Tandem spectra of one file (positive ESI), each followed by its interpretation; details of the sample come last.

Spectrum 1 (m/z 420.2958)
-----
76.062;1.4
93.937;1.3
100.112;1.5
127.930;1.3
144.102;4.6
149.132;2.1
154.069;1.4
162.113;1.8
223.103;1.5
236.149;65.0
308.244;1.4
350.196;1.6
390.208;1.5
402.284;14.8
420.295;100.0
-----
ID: Ion C21H42NO7+; neutral C21H41NO7, RDBE 2; structure open. tR 183 s.
Peaks:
144.102: C7H14NO2+
236.149: C10H22NO5+
402.284: C21H40NO6+ (loss of H2O)
420.295: C21H42NO7+ (precursor)

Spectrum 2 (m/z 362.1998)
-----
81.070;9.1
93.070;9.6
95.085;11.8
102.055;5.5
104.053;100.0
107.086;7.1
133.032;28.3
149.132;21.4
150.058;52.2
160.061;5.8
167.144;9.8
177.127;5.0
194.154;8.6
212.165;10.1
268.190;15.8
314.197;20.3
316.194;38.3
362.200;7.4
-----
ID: Likely formula C17H31NO5S ([M+H]+, ion C17H32NO5S+). Confidence 0.99. tR 257 s.
Peaks:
81.070: C6H9+
93.070: C7H9+
95.085: C7H11+
102.055: C4H8NO2+
104.053: C4H10NS+
107.086: C8H11+
133.032: C5H9O2S+
149.132: C11H17+
150.058: C5H12NO2S+
160.061: C6H10NO4+
167.144: C11H19O+
177.127: C12H17O+
194.154: C12H20NO+
212.165: C12H22NO2+
268.190: C15H26NO3+ (loss of C2H6O2S)
314.197: C16H28NO5+ (loss of CH4S)
316.194: C16H30NO3S+ (loss of CH2O2)
362.200: C17H32NO5S+ (precursor)

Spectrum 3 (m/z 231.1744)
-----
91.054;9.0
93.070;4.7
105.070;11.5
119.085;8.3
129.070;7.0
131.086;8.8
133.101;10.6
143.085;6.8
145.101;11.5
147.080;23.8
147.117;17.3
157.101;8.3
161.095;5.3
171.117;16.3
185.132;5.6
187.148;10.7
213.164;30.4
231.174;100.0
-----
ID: Composition C16H23O+; not identified further. Confidence 1.00. tR 251 s.
Peaks:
91.054: C7H7+
93.070: C7H9+
105.070: C8H9+
119.085: C9H11+
129.070: C10H9+
131.086: C10H11+
133.101: C10H13+ (loss of C6H10O)
143.085: C11H11+ (loss of C5H12O)
145.101: C11H13+ (loss of C5H10O)
147.080: C10H11O+ (loss of C6H12)
147.117: C11H15+ (loss of C5H8O)
157.101: C12H13+ (loss of C4H10O)
161.095: C11H13O+ (loss of C5H10)
171.117: C13H15+ (loss of C3H8O)
185.132: C14H17+ (loss of C2H6O)
187.148: C14H19+ (loss of C2H4O)
213.164: C16H21+ (loss of H2O)
231.174: C16H23O+ (precursor)

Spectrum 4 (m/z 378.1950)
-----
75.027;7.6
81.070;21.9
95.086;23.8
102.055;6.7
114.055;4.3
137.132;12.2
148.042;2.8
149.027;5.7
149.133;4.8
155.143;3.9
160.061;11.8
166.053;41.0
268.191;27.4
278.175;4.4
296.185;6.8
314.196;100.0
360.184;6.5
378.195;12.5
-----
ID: Likely formula C17H31NO6S ([M+H]+, ion C17H32NO6S+). Class: Carboxylic acids and derivatives. Confidence 0.92. tR 209 s.
Peaks:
75.027: C3H7S+
81.070: C6H9+
95.086: C7H11+
102.055: C4H8NO2+
114.055: C5H8NO2+
137.132: C10H17+
149.027: C5H9O3S+
149.133: C11H17+
160.061: C6H10NO4+
166.053: C5H12NO3S+
268.191: C15H26NO3+
278.175: C16H24NO3+
296.185: C16H26NO4+ (loss of CH6O2S)
314.196: C16H28NO5+ (loss of CH4OS)
360.184: C17H30NO5S+ (loss of H2O)
378.195: C17H32NO6S+ (precursor)

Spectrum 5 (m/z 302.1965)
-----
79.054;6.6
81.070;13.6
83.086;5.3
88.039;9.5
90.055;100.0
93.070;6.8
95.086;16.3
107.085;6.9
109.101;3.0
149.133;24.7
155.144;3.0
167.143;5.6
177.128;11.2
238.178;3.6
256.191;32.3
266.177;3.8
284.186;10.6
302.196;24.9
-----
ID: Likely formula C15H27NO5 ([M+H]+, ion C15H28NO5+). Confidence 0.96. tR 230 s.
Peaks:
79.054: C6H7+
81.070: C6H9+
83.086: C6H11+
88.039: C3H6NO2+
90.055: C3H8NO2+
93.070: C7H9+
95.086: C7H11+
107.085: C8H11+
149.133: C11H17+
167.143: C11H19O+
177.128: C12H17O+
256.191: C14H26NO3+ (loss of CH2O2)
284.186: C15H26NO4+ (loss of H2O)
302.196: C15H28NO5+ (precursor)

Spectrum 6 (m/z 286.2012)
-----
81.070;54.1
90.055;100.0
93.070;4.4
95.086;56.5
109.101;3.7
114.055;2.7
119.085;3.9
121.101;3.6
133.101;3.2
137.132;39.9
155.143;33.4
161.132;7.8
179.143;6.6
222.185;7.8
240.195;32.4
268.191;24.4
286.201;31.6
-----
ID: Composition C15H28NO4+; not identified further. Class: Carboxylic acids and derivatives. Confidence 1.00. tR 242 s.
Peaks:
81.070: C6H9+
90.055: C3H8NO2+
93.070: C7H9+
95.086: C7H11+
137.132: C10H17+
155.143: C10H19O+
161.132: C12H17+
179.143: C12H19O+
222.185: C14H24NO+ (loss of CH2O2 + H2O)
240.195: C14H26NO2+ (loss of CH2O2)
268.191: C15H26NO3+ (loss of H2O)
286.201: C15H28NO4+ (precursor)

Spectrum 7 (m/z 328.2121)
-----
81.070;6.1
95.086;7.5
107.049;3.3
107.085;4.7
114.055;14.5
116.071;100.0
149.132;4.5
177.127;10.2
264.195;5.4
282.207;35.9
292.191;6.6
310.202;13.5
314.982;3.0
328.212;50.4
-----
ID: Composition C17H30NO5+; not identified further. Class: Carboxylic acids and derivatives. Confidence 1.00. tR 241 s.
Peaks:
81.070: C6H9+
95.086: C7H11+
107.085: C8H11+
114.055: C5H8NO2+
116.071: C5H10NO2+
149.132: C11H17+
177.127: C12H17O+
264.195: C16H26NO2+ (loss of CH2O2 + H2O)
282.207: C16H28NO3+ (loss of CH2O2)
292.191: C17H26NO3+ (loss of 2 H2O)
310.202: C17H28NO4+ (loss of H2O)
328.212: C17H30NO5+ (precursor)

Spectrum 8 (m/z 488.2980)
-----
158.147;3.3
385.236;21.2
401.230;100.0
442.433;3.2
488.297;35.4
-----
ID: Composition C26H43NNaO6+; not identified further. Confidence 0.94. tR 251 s.
Peaks:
401.230: C22H34NaO5+ (loss of C4H9NO)
488.297: C26H43NNaO6+ (precursor)

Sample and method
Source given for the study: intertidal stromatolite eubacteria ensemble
MS platform: Q Exactive
Preparation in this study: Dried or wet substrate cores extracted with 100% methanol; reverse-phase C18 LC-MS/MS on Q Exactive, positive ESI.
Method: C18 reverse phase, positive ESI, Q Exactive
Time: day 1
Setting: Middle of pool
Core depth: top
Material: stromatolite substrate core
Extract: methanol (100%)
Project: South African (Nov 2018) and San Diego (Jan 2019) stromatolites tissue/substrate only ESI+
